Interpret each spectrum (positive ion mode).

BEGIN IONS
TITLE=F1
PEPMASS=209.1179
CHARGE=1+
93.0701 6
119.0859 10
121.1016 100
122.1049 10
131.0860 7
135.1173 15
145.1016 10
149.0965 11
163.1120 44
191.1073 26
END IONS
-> Composition C12H17O3+; not identified further. tR 155 s.
Fragment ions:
191.1073 = C12H15O2+
163.1120 = C11H15O+
149.0965 = C10H13O+
145.1016 = C11H13+
135.1173 = C10H15+
131.0860 = C10H11+
121.1016 = C9H13+
119.0859 = C9H11+
93.0701 = C7H9+

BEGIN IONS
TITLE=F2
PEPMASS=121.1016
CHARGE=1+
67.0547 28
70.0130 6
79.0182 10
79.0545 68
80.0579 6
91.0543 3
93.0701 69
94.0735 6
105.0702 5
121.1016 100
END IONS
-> Composition C9H13+; not identified further. tR 155 s.
Fragment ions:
121.1016 = C9H13+ (precursor)
105.0702 = C8H9+
93.0701 = C7H9+
91.0543 = C7H7+
79.0545 = C6H7+
67.0547 = C5H7+

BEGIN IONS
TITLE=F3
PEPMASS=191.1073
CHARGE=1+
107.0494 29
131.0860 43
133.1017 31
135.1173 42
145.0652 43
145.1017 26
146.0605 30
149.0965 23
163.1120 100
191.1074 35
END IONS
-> Composition C12H15O2+; not identified further. tR 156 s.
Fragment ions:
191.1074 = C12H15O2+ (precursor)
163.1120 = C11H15O+
149.0965 = C10H13O+
145.1017 = C11H13+
145.0652 = C10H9O+
135.1173 = C10H15+
133.1017 = C10H13+
131.0860 = C10H11+
107.0494 = C7H7O+

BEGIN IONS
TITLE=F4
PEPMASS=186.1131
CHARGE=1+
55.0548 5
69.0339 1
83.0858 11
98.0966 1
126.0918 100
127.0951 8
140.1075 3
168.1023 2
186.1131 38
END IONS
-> Composition C9H16NO3+; not identified further. tR 157 s.
Fragment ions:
186.1131 = C9H16NO3+ (precursor)
126.0918 = C7H12NO+
83.0858 = C6H11+
55.0548 = C4H7+

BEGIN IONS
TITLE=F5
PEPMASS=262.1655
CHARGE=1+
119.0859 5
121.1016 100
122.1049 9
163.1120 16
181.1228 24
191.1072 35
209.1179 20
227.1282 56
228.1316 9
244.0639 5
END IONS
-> Ion C12H24NO5+, likely [M+NH4]+ of C12H20O5; structure open. tR 157 s.
Fragment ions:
227.1282 = C12H19O4+
209.1179 = C12H17O3+
191.1072 = C12H15O2+
181.1228 = C11H17O2+
163.1120 = C11H15O+
121.1016 = C9H13+
119.0859 = C9H11+

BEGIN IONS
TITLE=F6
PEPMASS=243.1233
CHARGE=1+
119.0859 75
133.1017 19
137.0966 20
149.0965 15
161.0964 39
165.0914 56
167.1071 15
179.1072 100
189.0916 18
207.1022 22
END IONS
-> Composition C12H19O5+; not identified further. tR 158 s.
Fragment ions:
207.1022 = C12H15O3+
189.0916 = C12H13O2+
179.1072 = C11H15O2+
167.1071 = C10H15O2+
165.0914 = C10H13O2+
161.0964 = C11H13O+
149.0965 = C10H13O+
137.0966 = C9H13O+
133.1017 = C10H13+
119.0859 = C9H11+

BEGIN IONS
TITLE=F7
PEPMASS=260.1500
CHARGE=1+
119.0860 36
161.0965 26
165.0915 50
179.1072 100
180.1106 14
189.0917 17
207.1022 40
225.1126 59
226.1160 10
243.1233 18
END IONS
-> Composition C12H22NO5+; not identified further. tR 159 s.
Fragment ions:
243.1233 = C12H19O5+
225.1126 = C12H17O4+
207.1022 = C12H15O3+
189.0917 = C12H13O2+
179.1072 = C11H15O2+
165.0915 = C10H13O2+
161.0965 = C11H13O+
119.0860 = C9H11+

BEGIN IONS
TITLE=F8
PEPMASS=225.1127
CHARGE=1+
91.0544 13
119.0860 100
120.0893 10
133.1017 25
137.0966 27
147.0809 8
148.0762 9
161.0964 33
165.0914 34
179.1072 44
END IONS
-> Composition C12H17O4+; not identified further. tR 159 s.
Fragment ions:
179.1072 = C11H15O2+
165.0914 = C10H13O2+
161.0964 = C11H13O+
147.0809 = C10H11O+
137.0966 = C9H13O+
133.1017 = C10H13+
119.0860 = C9H11+
91.0544 = C7H7+

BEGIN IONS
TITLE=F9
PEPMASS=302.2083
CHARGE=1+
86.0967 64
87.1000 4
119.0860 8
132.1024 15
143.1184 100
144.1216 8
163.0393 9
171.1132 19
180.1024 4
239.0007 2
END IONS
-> Ion C14H28N3O4+, likely [M+H]+ of C14H27N3O4; structure open. tR 160 s.
Fragment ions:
171.1132 = C8H15N2O2+
163.0393 = C9H7O3+
143.1184 = C7H15N2O+
132.1024 = C6H14NO2+
119.0860 = C9H11+
86.0967 = C5H12N+
Possible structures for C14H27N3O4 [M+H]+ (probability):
Gly-Ile-Ile, CCC(C)C(NC(=O)C(NC(=O)CN)C(C)CC)C(=O)O, p=0.17
Gly-Leu-Ile, CCC(C)C(NC(=O)C(CC(C)C)NC(=O)CN)C(=O)O, p=0.05
Gly-Ile-Leu, CCC(C)C(NC(=O)CN)C(=O)NC(CC(C)C)C(=O)O, p=0.04
none of these, p=0.74

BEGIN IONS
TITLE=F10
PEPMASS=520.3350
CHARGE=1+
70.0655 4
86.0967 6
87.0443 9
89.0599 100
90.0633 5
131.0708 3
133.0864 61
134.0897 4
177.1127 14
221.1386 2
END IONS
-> Composition C22H50NO12+; not identified further. Likely class: Organooxygen compounds. tR 160 s.
Fragment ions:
177.1127 = C8H17O4+
133.0864 = C6H13O3+
89.0599 = C4H9O2+
87.0443 = C4H7O2+

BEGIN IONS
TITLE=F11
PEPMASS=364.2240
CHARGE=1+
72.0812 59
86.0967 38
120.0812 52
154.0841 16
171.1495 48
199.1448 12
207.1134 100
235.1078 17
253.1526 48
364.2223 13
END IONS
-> Ion C19H30N3O4+, likely [M+H]+ of C19H29N3O4; structure open. Likely class: Polypeptides. tR 162 s.
Fragment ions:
364.2223 = C19H30N3O4+ (precursor)
235.1078 = C12H15N2O3+
207.1134 = C11H15N2O2+
199.1448 = C10H19N2O2+
171.1495 = C9H19N2O+
120.0812 = C8H10N+
86.0967 = C5H12N+
72.0812 = C4H10N+
Possible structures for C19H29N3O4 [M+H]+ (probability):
Val-Val-Phe, CC(C)C(N)C(=O)NC(C(=O)NC(Cc1ccccc1)C(=O)O)C(C)C, p=0.11
none of these, p=0.89

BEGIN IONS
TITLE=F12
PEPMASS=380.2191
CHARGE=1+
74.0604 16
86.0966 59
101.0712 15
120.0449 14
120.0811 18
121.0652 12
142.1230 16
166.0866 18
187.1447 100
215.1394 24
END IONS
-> Ion C19H30N3O5+, likely [M+H]+ of C19H29N3O5; structure open. Likely class: Polypeptides. tR 163 s.
Fragment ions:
215.1394 = C10H19N2O3+
187.1447 = C9H19N2O2+
166.0866 = C9H12NO2+
142.1230 = C8H16NO+
121.0652 = C8H9O+
120.0811 = C8H10N+
120.0449 = C7H6NO+
101.0712 = C4H9N2O+
86.0966 = C5H12N+
74.0604 = C3H8NO+
Possible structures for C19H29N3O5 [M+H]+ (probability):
Thr-Ile-Phe, CCC(C)C(NC(=O)C(N)C(C)O)C(=O)NC(Cc1ccccc1)C(=O)O, p=0.44
Thr-Leu-Phe, CC(C)CC(NC(=O)C(N)C(C)O)C(=O)NC(Cc1ccccc1)C(=O)O, p=0.07
none of these, p=0.49

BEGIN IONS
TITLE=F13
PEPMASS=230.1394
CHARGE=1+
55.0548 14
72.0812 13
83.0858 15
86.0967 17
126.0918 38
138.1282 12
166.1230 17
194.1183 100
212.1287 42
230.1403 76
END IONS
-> Ion C11H20NO4+, likely [M+H]+ of C11H19NO4; structure open. tR 163 s.
Fragment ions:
230.1403 = C11H20NO4+ (precursor)
212.1287 = C11H18NO3+
194.1183 = C11H16NO2+
166.1230 = C10H16NO+
138.1282 = C9H16N+
126.0918 = C7H12NO+
86.0967 = C5H12N+
83.0858 = C6H11+
72.0812 = C4H10N+
55.0548 = C4H7+

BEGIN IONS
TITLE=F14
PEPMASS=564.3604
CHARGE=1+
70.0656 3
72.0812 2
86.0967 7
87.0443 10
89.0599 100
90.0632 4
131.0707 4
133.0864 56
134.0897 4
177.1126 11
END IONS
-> Composition C24H54NO13+; not identified further. Likely class: Organooxygen compounds. tR 164 s.
Fragment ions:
177.1126 = C8H17O4+
133.0864 = C6H13O3+
89.0599 = C4H9O2+
87.0443 = C4H7O2+

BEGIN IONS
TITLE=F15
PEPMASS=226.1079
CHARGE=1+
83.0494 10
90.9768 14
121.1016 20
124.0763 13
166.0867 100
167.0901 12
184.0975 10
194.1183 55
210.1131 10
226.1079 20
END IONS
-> Composition C11H16NO4+; not identified further. tR 165 s.
Fragment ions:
226.1079 = C11H16NO4+ (precursor)
184.0975 = C9H14NO3+
166.0867 = C9H12NO2+
124.0763 = C7H10NO+
121.1016 = C9H13+
83.0494 = C5H7O+

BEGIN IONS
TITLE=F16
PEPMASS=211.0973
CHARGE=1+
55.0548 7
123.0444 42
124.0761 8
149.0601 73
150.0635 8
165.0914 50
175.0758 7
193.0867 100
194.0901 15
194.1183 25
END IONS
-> Ion C11H15O4+, likely [M+H]+ of C11H14O4; structure open. tR 165 s.
Fragment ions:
193.0867 = C11H13O3+
175.0758 = C11H11O2+
165.0914 = C10H13O2+
149.0601 = C9H9O2+
123.0444 = C7H7O2+
55.0548 = C4H7+
Possible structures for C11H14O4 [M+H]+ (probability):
O=C(O)CCCCc1cc(O)cc(O)c1, p=0.42
5-34DiHydroxyPhenylValeric acid, O=C(O)CCCCc1ccc(O)c(O)c1, p=0.08
none of these, p=0.50

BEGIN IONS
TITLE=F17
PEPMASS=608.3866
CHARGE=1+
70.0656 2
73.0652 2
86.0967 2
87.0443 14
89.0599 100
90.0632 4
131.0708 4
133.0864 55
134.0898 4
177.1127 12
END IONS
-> [M+NH4]+ of C26H54O14. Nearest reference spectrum HO-PEG13-OH, C(COCCOCCO)OCCOCCOCCOCCOCCOCCOCCOCCOCCOCCO; the fit is partial, so an isomer is as likely. tR 167 s.
Fragment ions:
177.1127 = C8H17O4+
133.0864 = C6H13O3+
89.0599 = C4H9O2+
87.0443 = C4H7O2+
73.0652 = C4H9O+

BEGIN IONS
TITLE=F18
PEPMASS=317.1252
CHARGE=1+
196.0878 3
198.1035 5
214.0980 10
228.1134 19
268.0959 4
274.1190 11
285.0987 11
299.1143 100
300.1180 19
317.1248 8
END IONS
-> Ion C15H17N4O4+, likely [M+H]+ of C15H16N4O4; structure open. Likely class: Pteridines and derivatives. tR 168 s.
Fragment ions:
317.1248 = C15H17N4O4+ (precursor)
299.1143 = C15H15N4O3+
285.0987 = C14H13N4O3+
274.1190 = C14H16N3O3+
228.1134 = C13H14N3O+
214.0980 = C12H12N3O+
198.1035 = C12H12N3+

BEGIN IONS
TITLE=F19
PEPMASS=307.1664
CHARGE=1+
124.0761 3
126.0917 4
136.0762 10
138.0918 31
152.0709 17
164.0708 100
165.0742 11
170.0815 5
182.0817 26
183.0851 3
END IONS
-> Composition C16H23N2O4+; not identified further. tR 169 s.
Fragment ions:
182.0817 = C9H12NO3+
170.0815 = C8H12NO3+
164.0708 = C9H10NO2+
152.0709 = C8H10NO2+
138.0918 = C8H12NO+
136.0762 = C8H10NO+

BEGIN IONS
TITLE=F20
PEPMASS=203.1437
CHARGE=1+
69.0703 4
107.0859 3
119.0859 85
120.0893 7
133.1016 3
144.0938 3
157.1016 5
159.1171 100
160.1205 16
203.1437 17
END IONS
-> Composition C14H19O+; not identified further. tR 169 s.
Fragment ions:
203.1437 = C14H19O+ (precursor)
159.1171 = C12H15+
157.1016 = C12H13+
119.0859 = C9H11+

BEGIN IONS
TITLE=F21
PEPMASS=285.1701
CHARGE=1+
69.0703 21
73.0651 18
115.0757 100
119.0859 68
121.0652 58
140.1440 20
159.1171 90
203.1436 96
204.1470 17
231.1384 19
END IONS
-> The ion is best explained as C15H25O5+. tR 170 s.
Fragment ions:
231.1384 = C15H19O2+
203.1436 = C14H19O+
159.1171 = C12H15+
121.0652 = C8H9O+
119.0859 = C9H11+
115.0757 = C6H11O2+
73.0651 = C4H9O+
69.0703 = C5H9+

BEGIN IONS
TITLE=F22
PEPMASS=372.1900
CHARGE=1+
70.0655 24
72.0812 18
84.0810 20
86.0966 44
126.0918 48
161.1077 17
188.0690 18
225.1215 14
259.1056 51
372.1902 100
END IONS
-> Ion C18H27N3NaO4+, likely [M+Na]+ of C18H27N3O4; structure open. Another ion of the same compound would help confirm this. tR 170 s.
Fragment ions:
372.1902 = C18H27N3NaO4+ (precursor)
259.1056 = C12H16N2NaO3+
225.1215 = C9H18N2NaO3+
188.0690 = C9H11NNaO2+
161.1077 = C10H13N2+
126.0918 = C7H12NO+
86.0966 = C5H12N+
84.0810 = C5H10N+
72.0812 = C4H10N+
70.0655 = C4H8N+

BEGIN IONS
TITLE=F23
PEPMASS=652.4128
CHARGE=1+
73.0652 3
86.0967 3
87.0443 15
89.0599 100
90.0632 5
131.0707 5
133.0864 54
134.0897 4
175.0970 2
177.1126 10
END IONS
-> Formula C28H58O15, ion [M+NH4]+. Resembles HO-PEG14-OH (C(COCCOCCOCCOCCOCCOCCOCCOCCOCCOCCO)OCCOCCOCCO) but not peak for peak; possibly an isomer. tR 171 s.
Fragment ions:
177.1126 = C8H17O4+
175.0970 = C8H15O4+
133.0864 = C6H13O3+
131.0707 = C6H11O3+
89.0599 = C4H9O2+
87.0443 = C4H7O2+
73.0652 = C4H9O+

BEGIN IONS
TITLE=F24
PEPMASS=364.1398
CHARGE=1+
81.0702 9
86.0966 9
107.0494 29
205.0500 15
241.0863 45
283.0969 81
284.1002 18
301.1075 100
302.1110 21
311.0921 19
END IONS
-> Ion C18H22NO7+, likely [M+NH4]+ of C18H18O7; structure open. tR 173 s.
Fragment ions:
311.0921 = C18H15O5+
301.1075 = C17H17O5+
283.0969 = C17H15O4+
241.0863 = C15H13O3+
205.0500 = C11H9O4+
107.0494 = C7H7O+
81.0702 = C6H9+

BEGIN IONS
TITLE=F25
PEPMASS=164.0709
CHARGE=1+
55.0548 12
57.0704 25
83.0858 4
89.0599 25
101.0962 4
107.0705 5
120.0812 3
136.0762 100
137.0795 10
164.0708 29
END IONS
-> Composition C9H10NO2+; not identified further. tR 174 s.
Fragment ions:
164.0708 = C9H10NO2+ (precursor)
136.0762 = C8H10NO+
55.0548 = C4H7+

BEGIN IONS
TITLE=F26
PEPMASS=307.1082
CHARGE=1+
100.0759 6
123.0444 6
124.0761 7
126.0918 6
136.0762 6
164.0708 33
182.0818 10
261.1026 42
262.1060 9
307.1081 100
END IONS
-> Tentative composition C18H15N2O3+. tR 175 s.
Fragment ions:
307.1081 = C18H15N2O3+ (precursor)
261.1026 = C17H13N2O+
164.0708 = C9H10NO2+
136.0762 = C8H10NO+
123.0444 = C7H7O2+

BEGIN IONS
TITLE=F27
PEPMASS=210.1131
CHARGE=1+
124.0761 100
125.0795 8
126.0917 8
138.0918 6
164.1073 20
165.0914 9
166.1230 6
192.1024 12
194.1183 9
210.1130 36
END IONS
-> Composition C11H16NO3+; not identified further. tR 177 s.
Fragment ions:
210.1130 = C11H16NO3+ (precursor)
192.1024 = C11H14NO2+
166.1230 = C10H16NO+
165.0914 = C10H13O2+
164.1073 = C10H14NO+
138.0918 = C8H12NO+
126.0917 = C7H12NO+
124.0761 = C7H10NO+

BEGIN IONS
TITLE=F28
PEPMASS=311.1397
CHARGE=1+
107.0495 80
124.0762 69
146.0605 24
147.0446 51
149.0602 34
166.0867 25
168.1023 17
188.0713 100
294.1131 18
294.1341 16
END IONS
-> Ion C18H19N2O3+, likely [M+H]+ of C18H18N2O3; structure open. tR 179 s.
Fragment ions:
294.1131 = C18H16NO3+
188.0713 = C11H10NO2+
168.1023 = C9H14NO2+
166.0867 = C9H12NO2+
149.0602 = C9H9O2+
147.0446 = C9H7O2+
146.0605 = C9H8NO+
124.0762 = C7H10NO+
107.0495 = C7H7O+
Possible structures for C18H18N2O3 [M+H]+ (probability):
O=C(O)C(Cc1c[nH]c2ccccc12)NCc1ccc(O)cc1, p=0.10
O=C(O)C(Cc1c[nH]c2ccccc12)NCc1ccccc1O, p=0.03
none of these, p=0.87

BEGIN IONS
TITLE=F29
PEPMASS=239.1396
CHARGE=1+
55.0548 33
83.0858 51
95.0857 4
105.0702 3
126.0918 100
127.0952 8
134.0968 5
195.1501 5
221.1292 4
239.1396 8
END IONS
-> Composition C12H19N2O3+; not identified further. tR 180 s.
Fragment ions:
239.1396 = C12H19N2O3+ (precursor)
195.1501 = C11H19N2O+
134.0968 = C9H12N+
126.0918 = C7H12NO+
83.0858 = C6H11+
55.0548 = C4H7+

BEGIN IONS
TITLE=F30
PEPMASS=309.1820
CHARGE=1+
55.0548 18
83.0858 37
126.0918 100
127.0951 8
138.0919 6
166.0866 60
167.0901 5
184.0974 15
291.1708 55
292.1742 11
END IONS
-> Tentative composition C16H25N2O4+. Another ion of the same compound would help confirm this. tR 181 s.
Fragment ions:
291.1708 = C16H23N2O3+
184.0974 = C9H14NO3+
166.0866 = C9H12NO2+
138.0919 = C8H12NO+
126.0918 = C7H12NO+
83.0858 = C6H11+
55.0548 = C4H7+

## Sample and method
Sample origin: Homo sapiens
Mass spectrometer: Q Exactive
Study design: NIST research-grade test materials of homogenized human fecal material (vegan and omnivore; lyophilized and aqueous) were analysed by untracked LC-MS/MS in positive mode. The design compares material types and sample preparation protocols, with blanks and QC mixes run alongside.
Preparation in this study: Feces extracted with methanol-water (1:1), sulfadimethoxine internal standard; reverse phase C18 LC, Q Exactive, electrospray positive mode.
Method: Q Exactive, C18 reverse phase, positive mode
Extract: methanol-water (1:1)
Treatment: omnivore diet
Material form: aqueous
Material: feces
Dataset: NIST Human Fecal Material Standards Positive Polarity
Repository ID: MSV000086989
